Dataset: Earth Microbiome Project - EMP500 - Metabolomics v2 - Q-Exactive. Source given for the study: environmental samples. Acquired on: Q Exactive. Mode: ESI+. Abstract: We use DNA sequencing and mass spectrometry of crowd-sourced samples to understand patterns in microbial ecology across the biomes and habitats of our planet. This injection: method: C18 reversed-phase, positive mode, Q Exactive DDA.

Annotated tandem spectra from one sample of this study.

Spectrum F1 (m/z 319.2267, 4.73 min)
Major: 67.055 [C5H7+] / 69.070 [C5H9+] / 71.086 [C5H11+] / 79.054 [C6H7+] / 81.070 [C6H9+] / 91.054 [C7H7+] / 93.070 [C7H9+] / 99.080 [C6H11O+] / 105.070 [C8H9+] / 107.086 [C8H11+] / 117.070 [C9H9+] / 119.085 [C9H11+] / 129.070 [C10H9+] / 131.086 [C10H11+] / 143.085 [C11H11+] / 145.101 [C11H13+] / 171.117 [C13H15+] / 185.133 [C14H17+] / 205.122 [C13H17O2+] / 283.206 [C20H27O+ (2 H2O lost)] / 301.216 [C20H29O2+ (H2O lost)] / 319.225 [C20H31O3+ (precursor)]
Annotation: Composition C20H31O3+; not identified further. Confidence 1.00.

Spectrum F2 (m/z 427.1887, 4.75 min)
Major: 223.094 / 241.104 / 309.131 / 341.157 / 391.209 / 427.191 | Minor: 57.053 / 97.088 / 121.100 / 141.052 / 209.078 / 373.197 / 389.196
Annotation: No confident match or formula.

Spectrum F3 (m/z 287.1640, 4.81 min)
Major: 83.013 [C4H3O2+] / 85.029 [C4H5O2+] / 93.070 [C7H9+] / 95.085 [C7H11+] / 105.070 [C8H9+] / 109.065 [C7H9O+] / 119.085 [C9H11+] / 131.085 [C10H11+] / 133.101 [C10H13+] / 145.101 [C11H13+] / 147.117 [C11H15+] / 157.101 [C12H13+] / 159.117 [C12H15+] / 171.117 [C13H15+] / 175.112 [C12H15O+] / 189.127 [C13H17O+ (C5H6O2 lost)] / 213.127 [C15H17O+ (C3H6O2 lost)] / 227.143 [C16H19O+ (C2H4O2 lost)] / 229.122 [C15H17O2+ (C3H6O lost)] / 245.153 [C16H21O2+ (C2H2O lost)] / 269.154 [C18H21O2+ (H2O lost)] / 287.164 [C18H23O3+ (precursor)]
Annotation: Composition C18H23O3+; not identified further. Confidence 1.00.

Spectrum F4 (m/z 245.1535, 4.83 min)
Major: 105.070 [C8H9+] / 119.086 [C9H11+] / 131.086 [C10H11+] / 133.102 [C10H13+] / 143.086 [C11H11+] / 157.101 [C12H13+ (C4H8O2 lost)] / 161.133 [C12H17+ (C4H4O2 lost)] / 171.117 [C13H15+ (C3H6O2 lost)] / 199.148 [C15H19+ (CH2O2 lost)] / 227.143 [C16H19O+ (H2O lost)] / 245.153 [C16H21O2+ (precursor)] | Minor: 91.054 [C7H7+] / 93.070 [C7H9+] / 107.086 [C8H11+] / 109.101 [C8H13+] / 147.117 [C11H15+ (C5H6O2 lost)] / 161.096 [C11H13O+ (C5H8O lost)] / 185.132 [C14H17+ (C2H4O2 lost)] / 189.091 [C12H13O2+ (C4H8 lost)] / 209.133 [C16H17+ (2 H2O lost)] / 217.158 [C15H21O+ (CO lost)] / 227.179
Annotation: Composition C16H21O2+; not identified further. Confidence 0.99.

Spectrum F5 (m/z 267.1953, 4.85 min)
Major: 57.070 [C4H9+] / 67.055 [C5H7+] / 79.054 [C6H7+] / 81.070 [C6H9+] / 85.065 / 93.070 [C7H9+] / 95.085 [C7H11+] / 123.080 [C8H11O+] / 137.096 [C9H13O+] / 249.185 [C16H25O2+ (H2O lost)] / 267.195 [C16H27O3+ (precursor)] | Minor: 55.055 [C4H7+] / 83.086 [C6H11+] / 95.049 [C6H7O+] / 97.101 [C7H13+] / 105.070 [C8H9+] / 107.085 [C8H11+] / 119.085 [C9H11+] / 121.101 [C9H13+] / 133.100 [C10H13+] / 147.117 [C11H15+] / 149.096 [C10H13O+]
Annotation: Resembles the [M+H-2H2O]+ spectrum of FA 18:2;O3 (m/z 293.2111); the precursor differs by -C2H2. That gives C16H27O3+. The link is tentative.

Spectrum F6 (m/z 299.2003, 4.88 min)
Major: 129.070 [C10H9+] / 143.085 [C11H11+] / 155.085 [C12H11+] / 169.101 [C13H13+] / 171.117 [C13H15+] / 183.117 [C14H15+] / 197.132 [C15H17+] / 211.112 [C15H15O+ (C5H12O lost)] / 215.143 [C15H19O+ (C5H8O lost)] / 239.179 [C18H23+ (C2H4O2 lost)] / 281.190 [C20H25O+ (H2O lost)] / 299.200 [C20H27O2+ (precursor)] | Minor: 79.054 [C6H7+] / 81.070 [C6H9+] / 91.054 [C7H7+] / 131.086 [C10H11+] / 157.101 [C12H13+] / 197.096 [C14H13O+] / 201.127 [C14H17O+ (C6H10O lost)] / 225.127 [C16H17O+ (C4H10O lost)] / 253.195 [C19H25+ (CH2O2 lost)] / 263.180 [C20H23+ (2 H2O lost)]
Annotation: Composition C20H27O2+; not identified further. Confidence 1.00.

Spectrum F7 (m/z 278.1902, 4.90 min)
Major: 84.081 [C5H10N+] / 91.054 [C7H7+ benzyl/tropylium] / 105.070 [C8H9+] / 117.070 [C9H9+] / 191.085 [C15H11+ (C5H13N lost)] / 233.132 [C18H17+ (C2H7N lost)] / 278.190 [C20H24N+ (precursor)] | Minor: 58.066 [C3H8N+ dimethyliminium] / 129.070 [C10H9+] / 155.086 [C12H11+] / 174.977 / 178.078 / 179.086 [C14H11+ (C6H13N lost)] / 193.101 [C15H13+ (C5H11N lost)] / 204.094 / 205.101 [C16H13+ (C4H11N lost)] / 218.109 [C17H14+•]
Annotation: Neutral formula C20H23N ([M+H]+); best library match Amitriptyline, SMILES C1Cc2ccccc2C(=CCCN(C)C)c2ccccc21. Belongs to Dibenzocycloheptenes.

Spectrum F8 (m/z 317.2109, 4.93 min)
Major: 67.055 [C5H7+] / 79.054 [C6H7+] / 81.070 [C6H9+] / 91.054 [C7H7+] / 93.070 [C7H9+] / 105.070 [C8H9+] / 117.070 [C9H9+] / 119.085 [C9H11+] / 131.085 [C10H11+] / 133.065 [C9H9O+] / 143.085 [C11H11+] / 145.101 [C11H13+] / 147.080 [C10H11O+] / 159.080 [C11H11O+] / 169.101 [C13H13+] / 183.116 [C14H15+] / 203.143 [C14H19O+] / 215.143 [C15H19O+] / 271.206 [C19H27O+ (CH2O2 lost)] / 281.190 [C20H25O+ (2 H2O lost)] / 299.200 [C20H27O2+ (H2O lost)] / 317.210 [C20H29O3+ (precursor)]
Annotation: Composition C20H29O3+; not identified further. Confidence 1.00.
Structure candidates, most likely first: Prostaglandin E2, CCCCCC(O)C=CC1C(O)CC(=O)C1CC=CCCCC(=O)O as [M+H-2H2O]+, p=0.26 | CCCCC=CC=CC1C(=O)CC(O)C1CC=CCCCC(=O)O as [M+H-H2O]+, p=0.14 | Prostaglandin J2, CCCCCC(O)C=CC1C(=O)C=CC1CC=CCCCC(=O)O as [M+H-H2O]+, p=0.12 | CCCCCC(O)C=CC1C(=O)CC2OC(=O)CCCC=CCC21 as [M+H-H2O]+, p=0.09 | something else, p=0.39
